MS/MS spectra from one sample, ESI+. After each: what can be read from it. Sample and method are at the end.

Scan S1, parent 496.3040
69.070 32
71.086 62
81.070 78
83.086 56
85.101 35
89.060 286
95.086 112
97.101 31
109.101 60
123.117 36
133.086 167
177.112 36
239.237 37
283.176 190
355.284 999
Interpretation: The ion is C23H47NO8P+. Confidence 1.00. Eluted at 10.6 min.
Assigned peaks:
71.086 C5H11+
81.070 C6H9+
83.086 C6H11+
89.060 C4H9O2+
95.086 C7H11+
109.101 C8H13+
133.086 C6H13O3+
355.284 C21H39O4+

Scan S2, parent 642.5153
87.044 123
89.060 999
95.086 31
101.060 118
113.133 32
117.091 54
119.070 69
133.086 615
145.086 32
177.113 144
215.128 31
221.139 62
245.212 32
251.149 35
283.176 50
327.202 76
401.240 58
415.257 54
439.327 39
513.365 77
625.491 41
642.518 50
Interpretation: Likely formula C33H68O10 ([M+NH4]+, ion C33H72NO10+). Confidence 0.82. Eluted at 11.3 min.
Assigned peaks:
87.044 C4H7O2+
89.060 C4H9O2+
101.060 C5H9O2+
117.091 C6H13O2+
119.070 C5H11O3+
133.086 C6H13O3+
177.113 C8H17O4+
327.202 C14H31O8+
642.518 C33H72NO10+ (precursor)

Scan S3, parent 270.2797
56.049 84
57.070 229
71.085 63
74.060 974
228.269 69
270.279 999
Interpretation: Likely formula C17H35NO ([M+H]+, ion C17H36NO+). Confidence 0.94. Eluted at 11.5 min.
Ranked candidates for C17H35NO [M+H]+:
N-methyl-N-tetradecylacetamide, CCCCCCCCCCCCCCN(C)C(C)=O, p=0.46
not listed, p=0.54
Assigned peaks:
56.049 C3H6N+
57.070 C4H9+
71.085 C5H11+
74.060 C3H8NO+
228.269 C15H34N+ loss of C2H2O
270.279 C17H36NO+ (precursor)

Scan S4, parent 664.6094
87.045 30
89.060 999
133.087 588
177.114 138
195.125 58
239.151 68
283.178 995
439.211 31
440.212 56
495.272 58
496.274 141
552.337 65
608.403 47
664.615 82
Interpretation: Not annotated. Eluted at 11.5 min.

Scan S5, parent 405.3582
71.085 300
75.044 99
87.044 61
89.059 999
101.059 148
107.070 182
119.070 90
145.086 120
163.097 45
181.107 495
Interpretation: Likely formula C23H48O5 ([M+H]+, ion C23H49O5+). Confidence 0.99. Eluted at 11.6 min.
Ranked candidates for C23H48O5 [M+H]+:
CCCCCCCCCCCCCCCCOCC(O)COCCOCCO (in silico), p=0.09
3-(3-hexadecoxy-2-methoxypropoxy)propane-1,2-diol, CCCCCCCCCCCCCCCCOCC(COCC(O)CO)OC, p=0.03
1-octoxy-3-[2-(2-octoxyethoxy)ethoxy]propan-2-ol, CCCCCCCCOCCOCCOCC(O)COCCCCCCCC, p=0.03
not listed, p=0.85
Assigned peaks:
71.085 C5H11+
75.044 C3H7O2+
87.044 C4H7O2+
101.059 C5H9O2+
107.070 C4H11O3+
119.070 C5H11O3+
145.086 C7H13O3+
163.097 C7H15O4+
181.107 C7H17O5+

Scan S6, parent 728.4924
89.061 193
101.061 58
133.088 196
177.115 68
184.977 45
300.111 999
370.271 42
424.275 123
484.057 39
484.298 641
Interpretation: Unassigned. Eluted at 11.7 min.

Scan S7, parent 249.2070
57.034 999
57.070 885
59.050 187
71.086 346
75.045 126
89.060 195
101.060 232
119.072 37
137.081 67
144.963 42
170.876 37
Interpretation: Likely formula C13H28O4 ([M+H]+, ion C13H29O4+). Confidence 0.99. Eluted at 11.7 min.
Ranked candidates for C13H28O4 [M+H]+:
3-(2-octoxyethoxy)propane-1,2-diol, CCCCCCCCOCCOCC(O)CO, p=0.18
CCCCCCCCOCC(O)COCCO (in silico), p=0.09
not listed, p=0.73
Assigned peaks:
57.034 C3H5O+
57.070 C4H9+
59.050 C3H7O+
71.086 C5H11+
75.045 C3H7O2+
89.060 C4H9O2+
101.060 C5H9O2+
137.081 C5H13O4+

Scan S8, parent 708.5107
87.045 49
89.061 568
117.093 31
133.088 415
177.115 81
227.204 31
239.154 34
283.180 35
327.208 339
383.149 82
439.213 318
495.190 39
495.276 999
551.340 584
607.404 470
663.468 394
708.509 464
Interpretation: No confident match or formula. Eluted at 11.7 min.

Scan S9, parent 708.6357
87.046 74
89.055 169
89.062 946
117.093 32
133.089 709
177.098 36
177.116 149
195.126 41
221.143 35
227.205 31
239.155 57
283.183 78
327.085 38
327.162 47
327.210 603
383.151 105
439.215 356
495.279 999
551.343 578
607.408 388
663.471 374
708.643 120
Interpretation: No confident match or formula. Eluted at 11.7 min.

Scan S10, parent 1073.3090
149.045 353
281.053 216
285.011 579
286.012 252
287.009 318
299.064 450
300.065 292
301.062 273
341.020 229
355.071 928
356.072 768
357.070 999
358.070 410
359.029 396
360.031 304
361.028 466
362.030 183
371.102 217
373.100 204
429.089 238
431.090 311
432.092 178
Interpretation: No confident match or formula. Eluted at 11.8 min.

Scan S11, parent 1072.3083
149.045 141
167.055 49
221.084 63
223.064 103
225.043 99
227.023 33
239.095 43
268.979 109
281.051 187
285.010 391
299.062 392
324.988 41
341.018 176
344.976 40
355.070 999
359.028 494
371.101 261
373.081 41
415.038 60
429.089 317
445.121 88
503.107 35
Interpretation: Unknown. Eluted at 11.9 min.

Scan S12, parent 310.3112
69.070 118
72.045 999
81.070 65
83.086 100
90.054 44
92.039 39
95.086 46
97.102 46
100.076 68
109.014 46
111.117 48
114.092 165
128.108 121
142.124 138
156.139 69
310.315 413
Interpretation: The ion is C20H40NO+. Possibly formed in the source. Confidence 1.00. Eluted at 11.9 min.
Assigned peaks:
69.070 C5H9+
72.045 C3H6NO+
81.070 C6H9+
83.086 C6H11+
95.086 C7H11+
97.102 C7H13+
100.076 C5H10NO+
111.117 C8H15+
114.092 C6H12NO+
156.139 C9H18NO+

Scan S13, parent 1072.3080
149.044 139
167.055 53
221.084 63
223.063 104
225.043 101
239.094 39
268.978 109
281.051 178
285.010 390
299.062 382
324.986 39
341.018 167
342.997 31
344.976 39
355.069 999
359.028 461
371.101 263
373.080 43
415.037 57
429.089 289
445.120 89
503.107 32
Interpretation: No annotation. Eluted at 11.9 min.

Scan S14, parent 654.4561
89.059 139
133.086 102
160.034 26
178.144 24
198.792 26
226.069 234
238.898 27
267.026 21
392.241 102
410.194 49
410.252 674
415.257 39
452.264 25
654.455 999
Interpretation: Likely formula C34H65NO9 ([M+Na]+, ion C34H65NNaO9+). Another ion of the same compound would help confirm this. Confidence 0.92. Eluted at 12.0 min.
Assigned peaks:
226.069 C8H13NNaO5+
392.241 C20H35NNaO5+
410.252 C20H37NNaO6+
654.455 C34H65NNaO9+ (precursor)

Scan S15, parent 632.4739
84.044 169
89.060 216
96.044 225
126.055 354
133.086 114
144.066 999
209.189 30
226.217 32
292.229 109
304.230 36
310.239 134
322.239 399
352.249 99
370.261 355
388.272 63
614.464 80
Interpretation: Likely formula C34H65NO9 ([M+H]+, ion C34H66NO9+). Confidence 0.97. Eluted at 12.0 min.
Ranked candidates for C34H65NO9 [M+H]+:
CCCCCCCCCCCC(O)CC(=O)NC1C(O)OC(CO)C(O)C1OC(=O)CC(O)CCCCCCCCCCC (in silico), p=0.12
CCCCCCCCCCCC(O)CC(=O)OC(CCCCCCCCCCC)CC(=O)NC(C=O)C(O)C(O)C(O)CO, p=0.08
not listed, p=0.80
Assigned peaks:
84.044 C4H6NO+
96.044 C5H6NO+
126.055 C6H8NO2+
144.066 C6H10NO3+
614.464 C34H64NO8+ loss of H2O

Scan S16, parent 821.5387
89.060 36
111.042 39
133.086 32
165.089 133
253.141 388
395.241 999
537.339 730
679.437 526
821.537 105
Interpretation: No annotation. Eluted at 12.0 min.

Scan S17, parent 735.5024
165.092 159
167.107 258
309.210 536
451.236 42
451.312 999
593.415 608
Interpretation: Not annotated. Eluted at 12.1 min.

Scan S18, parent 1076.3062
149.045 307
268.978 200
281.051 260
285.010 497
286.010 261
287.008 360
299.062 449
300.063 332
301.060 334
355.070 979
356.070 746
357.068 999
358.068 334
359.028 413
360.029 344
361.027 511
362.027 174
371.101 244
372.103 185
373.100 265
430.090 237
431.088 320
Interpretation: Unknown. Eluted at 12.1 min.

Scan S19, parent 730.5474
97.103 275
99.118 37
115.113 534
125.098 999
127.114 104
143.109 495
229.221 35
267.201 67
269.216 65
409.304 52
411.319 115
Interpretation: Not annotated. Eluted at 12.1 min.

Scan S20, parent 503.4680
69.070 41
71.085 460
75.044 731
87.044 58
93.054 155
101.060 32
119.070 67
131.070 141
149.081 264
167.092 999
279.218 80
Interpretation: Formula only (level 4): C30H62O5, [M+H]+. Eluted at 12.1 min.
Assigned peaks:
69.070 C5H9+
71.085 C5H11+
75.044 C3H7O2+
87.044 C4H7O2+
93.054 C3H9O3+
119.070 C5H11O3+
131.070 C6H11O3+
149.081 C6H13O4+
167.092 C6H15O5+

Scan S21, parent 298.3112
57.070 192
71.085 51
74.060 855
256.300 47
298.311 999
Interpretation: Likely formula C19H39NO ([M+H]+, ion C19H40NO+). Confidence 0.97. Eluted at 12.1 min.
Ranked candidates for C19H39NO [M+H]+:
N-hexadecyl-N-methylacetamide, CCCCCCCCCCCCCCCCN(C)C(C)=O, p=0.18
not listed, p=0.82
Assigned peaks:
57.070 C4H9+
71.085 C5H11+
74.060 C3H8NO+
256.300 C17H38N+ loss of C2H2O
298.311 C19H40NO+ (precursor)

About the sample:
Source: Escherichia coli
Acquired on: Orbitrap ID-X
Method: Orbitrap ID-X LC-MS/MS
Extract: butanol
Genotype: empty vector control
Dataset: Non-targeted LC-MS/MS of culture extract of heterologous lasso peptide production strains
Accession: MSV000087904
